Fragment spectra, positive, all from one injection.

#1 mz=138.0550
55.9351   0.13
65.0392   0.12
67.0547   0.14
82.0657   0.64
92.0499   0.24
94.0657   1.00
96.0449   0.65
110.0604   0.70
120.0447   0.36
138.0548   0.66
Composition C7H8NO2+; not identified further. Estimated probability 0.99. tR 4.2 min.
Peaks: 65.0392: C5H5+ (C2H3NO2 lost); 67.0547: C5H7+ (C2HNO2 lost); 82.0657: C5H8N+ (C2O2 lost); 92.0499: C6H6N+ (CH2O2 lost); 94.0657: C6H8N+ (CO2 lost); 96.0449: C5H6NO+ (C2H2O lost); 110.0604: C6H8NO+ (CO lost); 120.0447: C7H6NO+ (H2O lost); 138.0548: C7H8NO2+ (precursor)

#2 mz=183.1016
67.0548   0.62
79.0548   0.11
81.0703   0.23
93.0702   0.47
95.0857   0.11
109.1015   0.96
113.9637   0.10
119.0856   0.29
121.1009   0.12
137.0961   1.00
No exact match. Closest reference: Azelaic acid, O=C(O)CCCCCCCC(=O)O ([M+H-H2O]+ 171.1016), shifted by +12.0000 (+C). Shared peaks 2, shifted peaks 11. Ion formula C10H15O3+. The formula is firmer than the structure. tR 4.2 min.
Peaks: 67.0548: C5H7+; 79.0548: C6H7+; 81.0703: C6H9+; 93.0702: C7H9+ (C3H6O3 lost); 95.0857: C7H11+ (C3H4O3 lost); 109.1015: C8H13+ (C2H2O3 lost); 119.0856: C9H11+ (CH2O2 + H2O lost); 137.0961: C9H13O+ (CH2O2 lost)

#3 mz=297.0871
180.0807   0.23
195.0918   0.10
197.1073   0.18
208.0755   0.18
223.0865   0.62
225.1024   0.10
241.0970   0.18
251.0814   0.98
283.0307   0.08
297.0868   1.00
Composition C16H13N2O4+; not identified further. Estimated probability 0.97. tR 4.2 min.
Peaks: 180.0807: C13H10N+; 195.0918: C13H11N2+; 197.1073: C13H13N2+ (C3O4 lost); 208.0755: C14H10NO+ (C2H3NO3 lost); 223.0865: C14H11N2O+ (C2H2O3 lost); 225.1024: C14H13N2O+ (C2O3 lost); 241.0970: C14H13N2O2+ (C2O2 lost); 251.0814: C15H11N2O2+ (CH2O2 lost); 297.0868: C16H13N2O4+ (precursor)

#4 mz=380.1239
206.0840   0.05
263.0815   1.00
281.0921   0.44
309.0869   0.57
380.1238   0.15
Likely formula C20H17N3O5 ([M+H]+, ion C20H18N3O5+). Estimated probability 0.99. tR 4.2 min.
Peaks: 263.0815: C16H11N2O2+; 281.0921: C16H13N2O3+ (C4H5NO2 lost); 309.0869: C17H13N2O4+ (C3H5NO lost); 380.1238: C20H18N3O5+ (precursor)
Possible structures for C20H17N3O5 [M+H]+ (probability): CC(NC(=O)c1cc2c([nH]c3ccccc32)c(-c2ccc(CO)o2)n1)C(=O)O (in silico) 0.20; none of these 0.80

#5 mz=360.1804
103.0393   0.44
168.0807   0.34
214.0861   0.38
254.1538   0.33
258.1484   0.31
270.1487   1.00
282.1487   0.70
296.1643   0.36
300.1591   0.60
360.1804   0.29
Likely formula C20H25NO5 ([M+H]+, ion C20H26NO5+). Estimated probability 0.99. tR 4.2 min.
Peaks: 103.0393: C4H7O3+; 168.0807: C12H10N+; 214.0861: C13H12NO2+; 254.1538: C17H20NO+; 270.1487: C17H20NO2+ (C3H6O3 lost); 282.1487: C18H20NO2+ (C2H6O3 lost); 296.1643: C19H22NO2+ (CH2O2 + H2O lost); 300.1591: C18H22NO3+ (C2H4O2 lost); 360.1804: C20H26NO5+ (precursor)

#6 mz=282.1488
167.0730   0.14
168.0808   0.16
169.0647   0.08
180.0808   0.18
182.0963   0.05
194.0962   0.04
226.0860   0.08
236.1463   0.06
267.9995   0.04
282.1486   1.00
Composition C18H20NO2+; not identified further. Estimated probability 0.98. tR 4.2 min.
Peaks: 167.0730: C12H9N+•; 168.0808: C12H10N+; 169.0647: C12H9O+; 180.0808: C13H10N+; 182.0963: C13H12N+; 194.0962: C14H12N+ (C4H8O2 lost); 226.0860: C14H12NO2+ (C4H8 lost); 282.1486: C18H20NO2+ (precursor)

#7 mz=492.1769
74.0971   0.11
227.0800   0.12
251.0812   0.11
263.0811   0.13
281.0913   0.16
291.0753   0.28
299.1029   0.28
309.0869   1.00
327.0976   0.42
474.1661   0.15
Likely formula C26H25N3O7 ([M+H]+, ion C26H26N3O7+). Estimated probability 0.98. tR 4.2 min.
Peaks: 74.0971: C4H12N+; 227.0800: C10H13NO5+•; 251.0812: C15H11N2O2+; 291.0753: C14H13NO6+•; 299.1029: C16H15N2O4+; 309.0869: C17H13N2O4+; 327.0976: C17H15N2O5+; 474.1661: C26H24N3O6+ (H2O lost)

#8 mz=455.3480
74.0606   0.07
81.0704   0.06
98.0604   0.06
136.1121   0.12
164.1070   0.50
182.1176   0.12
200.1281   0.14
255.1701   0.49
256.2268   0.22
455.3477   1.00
Composition C25H47N2O5+; not identified further. Estimated probability 0.98. tR 4.2 min.
Peaks: 74.0606: C3H8NO+; 81.0704: C6H9+; 98.0604: C5H8NO+; 136.1121: C9H14N+; 164.1070: C10H14NO+; 182.1176: C10H16NO2+; 200.1281: C10H18NO3+; 255.1701: C13H23N2O3+; 256.2268: C15H30NO2+; 455.3477: C25H47N2O5+ (precursor)

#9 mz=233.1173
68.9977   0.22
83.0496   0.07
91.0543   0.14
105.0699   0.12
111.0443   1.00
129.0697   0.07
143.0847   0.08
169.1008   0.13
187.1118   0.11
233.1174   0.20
Composition C14H17O3+; not identified further. Estimated probability 1.00. tR 4.2 min.
Peaks: 68.9977: C3HO2+; 83.0496: C5H7O+; 91.0543: C7H7+; 105.0699: C8H9+; 111.0443: C6H7O2+; 129.0697: C10H9+; 169.1008: C13H13+ (CH2O2 + H2O lost); 187.1118: C13H15O+ (CH2O2 lost); 233.1174: C14H17O3+ (precursor)

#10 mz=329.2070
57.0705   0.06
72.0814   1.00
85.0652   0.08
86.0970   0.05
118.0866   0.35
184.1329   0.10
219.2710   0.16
Likely formula C16H28N2O5 ([M+H]+, ion C16H29N2O5+). Likely class: Carboxylic acids and derivatives. Estimated probability 0.97. tR 4.3 min.
Peaks: 57.0705: C4H9+; 72.0814: C4H10N+; 85.0652: C5H9O+; 86.0970: C5H12N+; 118.0866: C5H12NO2+; 184.1329: C10H18NO2+
Possible structures for C16H28N2O5 [M+H]+ (probability): CC(C)CC(=O)C(=O)NC(C(=O)NC(C(=O)O)C(C)C)C(C)C (in silico) 0.10; none of these 0.90

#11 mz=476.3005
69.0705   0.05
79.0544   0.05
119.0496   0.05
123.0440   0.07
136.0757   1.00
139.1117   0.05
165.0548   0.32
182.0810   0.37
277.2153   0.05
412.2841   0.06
Likely formula C27H41NO6 ([M+H]+, ion C27H42NO6+). Estimated probability 0.96. tR 4.3 min.
Peaks: 69.0705: C5H9+; 79.0544: C6H7+; 119.0496: C8H7O+; 123.0440: C7H7O2+; 136.0757: C8H10NO+; 139.1117: C9H15O+; 165.0548: C9H9O3+; 182.0810: C9H12NO3+

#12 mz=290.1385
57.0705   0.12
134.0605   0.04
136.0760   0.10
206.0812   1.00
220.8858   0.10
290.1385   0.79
Likely formula C16H19NO4 ([M+H]+, ion C16H20NO4+). Estimated probability 0.90. tR 4.3 min.
Peaks: 57.0705: C4H9+; 134.0605: C8H8NO+; 136.0760: C8H10NO+; 206.0812: C11H12NO3+ (C5H8O lost); 290.1385: C16H20NO4+ (precursor)

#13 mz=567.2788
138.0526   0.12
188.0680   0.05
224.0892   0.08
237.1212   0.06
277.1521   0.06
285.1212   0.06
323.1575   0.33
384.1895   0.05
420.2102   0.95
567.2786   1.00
Likely formula C28H40N4O7 ([M+Na]+, ion C28H40N4NaO7+). Estimated probability 0.98. tR 4.3 min.
Peaks: 138.0526: C5H9NNaO2+; 237.1212: C10H18N2NaO3+; 285.1212: C14H18N2NaO3+; 384.1895: C19H27N3NaO4+; 420.2102: C19H31N3NaO6+; 567.2786: C28H40N4NaO7+ (precursor)

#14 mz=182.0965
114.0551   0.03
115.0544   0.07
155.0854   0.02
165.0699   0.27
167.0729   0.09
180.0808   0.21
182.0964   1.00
Composition C13H12N+; not identified further. Estimated probability 1.00. tR 4.3 min.
Peaks: 115.0544: C9H7+ (C4H5N lost); 155.0854: C12H11+ (HCN lost); 165.0699: C13H9+ (NH3 lost); 167.0729: C12H9N+•; 182.0964: C13H12N+ (precursor)

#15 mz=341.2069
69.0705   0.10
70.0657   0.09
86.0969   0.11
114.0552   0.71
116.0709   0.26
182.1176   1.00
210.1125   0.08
Likely formula C17H28N2O5 ([M+H]+, ion C17H29N2O5+). Estimated probability 0.91. tR 4.3 min.
Peaks: 69.0705: C5H9+; 70.0657: C4H8N+; 86.0969: C5H12N+; 114.0552: C5H8NO2+; 116.0709: C5H10NO2+; 182.1176: C10H16NO2+; 210.1125: C11H16NO3+

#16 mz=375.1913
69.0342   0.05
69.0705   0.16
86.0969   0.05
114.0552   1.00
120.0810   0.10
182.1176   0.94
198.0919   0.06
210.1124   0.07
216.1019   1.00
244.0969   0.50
Likely formula C20H26N2O5 ([M+H]+, ion C20H27N2O5+). Estimated probability 0.82. tR 4.4 min.
Peaks: 69.0342: C4H5O+; 69.0705: C5H9+; 86.0969: C5H12N+; 114.0552: C5H8NO2+; 120.0810: C8H10N+; 182.1176: C10H16NO2+; 198.0919: C13H12NO+; 210.1124: C11H16NO3+; 216.1019: C13H14NO2+; 244.0969: C14H14NO3+

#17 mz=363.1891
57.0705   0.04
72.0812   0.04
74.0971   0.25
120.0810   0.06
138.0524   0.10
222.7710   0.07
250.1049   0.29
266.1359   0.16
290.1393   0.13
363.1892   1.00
Likely formula C17H28N2O5 ([M+Na]+, ion C17H28N2NaO5+). Estimated probability 0.98. tR 4.4 min.
Peaks: 57.0705: C4H9+; 72.0812: C4H10N+; 74.0971: C4H12N+; 120.0810: C8H10N+; 138.0524: C5H9NNaO2+; 250.1049: C11H17NNaO4+; 290.1393: C16H20NO4+ (CH8NNaO lost); 363.1892: C17H28N2NaO5+ (precursor)

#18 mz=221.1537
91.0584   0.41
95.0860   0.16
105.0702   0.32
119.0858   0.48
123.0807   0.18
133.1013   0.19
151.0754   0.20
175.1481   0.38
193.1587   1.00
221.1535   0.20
Composition C14H21O2+; not identified further. Estimated probability 1.00. tR 4.4 min.
Peaks: 95.0860: C7H11+; 105.0702: C8H9+; 119.0858: C9H11+; 123.0807: C8H11O+ (C6H10O lost); 133.1013: C10H13+ (C4H8O2 lost); 151.0754: C9H11O2+ (C5H10 lost); 175.1481: C13H19+ (CH2O2 lost); 193.1587: C13H21O+ (CO lost); 221.1535: C14H21O2+ (precursor)

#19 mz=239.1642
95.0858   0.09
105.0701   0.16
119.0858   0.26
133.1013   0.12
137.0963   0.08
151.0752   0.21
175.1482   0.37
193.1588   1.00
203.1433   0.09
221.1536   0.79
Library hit: 3,4-Dimethyl-5-pentyl-2-furanpropanoic acid; C14H22O3; [M+H]+; CCCCCc1oc(CCC(=O)O)c(C)c1C. tR 4.4 min.
Peaks: 95.0858: C7H11+; 105.0701: C8H9+; 119.0858: C9H11+; 133.1013: C10H13+; 137.0963: C9H13O+; 151.0752: C9H11O2+ (C5H12O lost); 175.1482: C13H19+ (CH2O2 + H2O lost); 193.1588: C13H21O+ (CH2O2 lost); 203.1433: C14H19O+ (2 H2O lost); 221.1536: C14H21O2+ (H2O lost)

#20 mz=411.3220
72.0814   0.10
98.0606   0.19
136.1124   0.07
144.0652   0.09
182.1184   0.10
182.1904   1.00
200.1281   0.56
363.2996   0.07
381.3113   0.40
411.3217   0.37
Composition C23H43N2O4+; not identified further. Estimated probability 0.97. tR 4.4 min.
Peaks: 72.0814: C4H10N+; 98.0606: C5H8NO+; 136.1124: C9H14N+; 144.0652: C6H10NO3+; 182.1184: C10H16NO2+; 182.1904: C12H24N+; 200.1281: C10H18NO3+; 381.3113: C22H41N2O3+ (CH2O lost); 411.3217: C23H43N2O4+ (precursor)

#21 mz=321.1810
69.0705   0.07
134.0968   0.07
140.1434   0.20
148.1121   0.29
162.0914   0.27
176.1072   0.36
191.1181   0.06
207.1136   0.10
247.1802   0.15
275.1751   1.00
Composition C17H25N2O4+; not identified further. Likely class: Carboxylic acids and derivatives. Estimated probability 0.99. tR 4.4 min.
Peaks: 69.0705: C5H9+; 134.0968: C9H12N+; 140.1434: C9H18N+; 148.1121: C10H14N+; 162.0914: C10H12NO+; 176.1072: C11H14NO+; 191.1181: C11H15N2O+; 207.1136: C11H15N2O2+; 247.1802: C15H23N2O+ (C2H2O3 lost); 275.1751: C16H23N2O2+ (CH2O2 lost)

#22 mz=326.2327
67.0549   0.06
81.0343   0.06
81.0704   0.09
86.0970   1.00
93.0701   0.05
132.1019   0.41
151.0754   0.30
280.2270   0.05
Likely formula C18H31NO4 ([M+H]+, ion C18H32NO4+). Estimated probability 0.87. tR 4.5 min.
Peaks: 67.0549: C5H7+; 81.0343: C5H5O+; 81.0704: C6H9+; 86.0970: C5H12N+; 93.0701: C7H9+; 132.1019: C6H14NO2+; 151.0754: C9H11O2+; 280.2270: C17H30NO2+ (CH2O2 lost)

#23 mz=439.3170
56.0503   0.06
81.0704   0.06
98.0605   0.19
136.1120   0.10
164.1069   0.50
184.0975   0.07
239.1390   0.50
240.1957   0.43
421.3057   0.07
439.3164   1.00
Composition C24H43N2O5+; not identified further. Estimated probability 0.99. tR 4.5 min.
Peaks: 56.0503: C3H6N+; 81.0704: C6H9+; 98.0605: C5H8NO+; 136.1120: C9H14N+; 164.1069: C10H14NO+; 184.0975: C9H14NO3+; 239.1390: C12H19N2O3+; 240.1957: C14H26NO2+; 421.3057: C24H41N2O4+ (H2O lost); 439.3164: C24H43N2O5+ (precursor)

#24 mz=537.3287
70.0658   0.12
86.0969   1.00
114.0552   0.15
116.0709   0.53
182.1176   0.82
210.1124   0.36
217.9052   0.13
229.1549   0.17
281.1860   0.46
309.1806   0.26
Likely formula C27H44N4O7 ([M+H]+, ion C27H45N4O7+). Likely class: Carboxylic acids and derivatives. Estimated probability 0.96. tR 4.5 min.
Peaks: 70.0658: C4H8N+; 86.0969: C5H12N+; 114.0552: C5H8NO2+; 116.0709: C5H10NO2+; 182.1176: C10H16NO2+; 210.1124: C11H16NO3+; 229.1549: C11H21N2O3+; 281.1860: C15H25N2O3+

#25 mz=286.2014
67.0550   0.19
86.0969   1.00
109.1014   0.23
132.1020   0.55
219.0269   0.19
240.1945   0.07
Composition C15H28NO4+; not identified further. Estimated probability 1.00. tR 4.5 min.
Peaks: 67.0550: C5H7+; 86.0969: C5H12N+; 109.1014: C8H13+; 132.1020: C6H14NO2+

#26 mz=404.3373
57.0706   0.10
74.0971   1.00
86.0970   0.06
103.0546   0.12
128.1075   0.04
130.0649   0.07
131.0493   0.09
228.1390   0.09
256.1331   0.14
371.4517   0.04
Tentative composition C22H46NO5+. Estimated probability 0.62. tR 4.5 min.
Peaks: 57.0706: C4H9+; 74.0971: C4H12N+; 86.0970: C5H12N+; 103.0546: C8H7+; 128.1075: C7H14NO+; 130.0649: C9H8N+; 131.0493: C9H7O+

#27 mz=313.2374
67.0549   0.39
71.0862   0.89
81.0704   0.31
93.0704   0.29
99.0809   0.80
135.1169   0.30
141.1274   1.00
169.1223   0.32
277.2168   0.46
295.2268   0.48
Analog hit: FA 18:2;O | [M+H]+ | delta +15.9949 | +O. 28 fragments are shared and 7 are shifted. Ion C18H33O4+, neutral C18H32O4. Likely change: an extra oxygen (hydroxylated or oxidized form). The link is tentative. tR 4.5 min.
Peaks: 67.0549: C5H7+; 71.0862: C5H11+; 81.0704: C6H9+; 93.0704: C7H9+; 99.0809: C6H11O+; 135.1169: C10H15+; 169.1223: C10H17O2+; 277.2168: C18H29O2+ (2 H2O lost); 295.2268: C18H31O3+ (H2O lost)

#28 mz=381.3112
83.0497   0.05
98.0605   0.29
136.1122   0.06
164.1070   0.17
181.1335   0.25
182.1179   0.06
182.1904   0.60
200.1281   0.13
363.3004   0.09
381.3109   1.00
Likely formula C22H40N2O3 ([M+H]+, ion C22H41N2O3+). Estimated probability 0.87. tR 4.5 min.
Peaks: 83.0497: C5H7O+; 98.0605: C5H8NO+; 136.1122: C9H14N+; 164.1070: C10H14NO+; 181.1335: C10H17N2O+; 182.1179: C10H16NO2+; 182.1904: C12H24N+; 200.1281: C10H18NO3+; 363.3004: C22H39N2O2+ (H2O lost); 381.3109: C22H41N2O3+ (precursor)
Possible structures for C22H40N2O3 [M+H]+ (probability): CC1(C)CC2(CC(C)(C)N1O)OC1(CCCCCCCCCCC1)NC2=O 0.29; CC1(C)CC2(CC(C)(CO)N1)OC1(CCCCCCCCCCC1)NC2=O (in silico) 0.04; none of these 0.67

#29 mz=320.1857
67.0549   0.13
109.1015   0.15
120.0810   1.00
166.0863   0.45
Likely formula C18H25NO4 ([M+H]+, ion C18H26NO4+). Likely class: Carboxylic acids and derivatives. Estimated probability 0.99. tR 4.5 min.
Peaks: 67.0549: C5H7+; 109.1015: C8H13+; 120.0810: C8H10N+; 166.0863: C9H12NO2+
Possible structures for C18H25NO4 [M+H]+ (probability): CC(=O)CCCCCCC(=O)NC(Cc1ccccc1)C(=O)O (in silico) 0.11; none of these 0.89

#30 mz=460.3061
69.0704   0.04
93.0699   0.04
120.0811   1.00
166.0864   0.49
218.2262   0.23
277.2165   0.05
Likely formula C27H41NO5 ([M+H]+, ion C27H42NO5+). Estimated probability 0.91. tR 4.5 min.
Peaks: 69.0704: C5H9+; 93.0699: C7H9+; 120.0811: C8H10N+; 166.0864: C9H12NO2+; 277.2165: C18H29O2+

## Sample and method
The study covers: Botrytis cinerea, Bacillus subtilis
Mass spectrometer: Q Exactive HF
Run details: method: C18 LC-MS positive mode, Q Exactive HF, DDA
Project: Botrytis-Bacillus - Interaction
Accession: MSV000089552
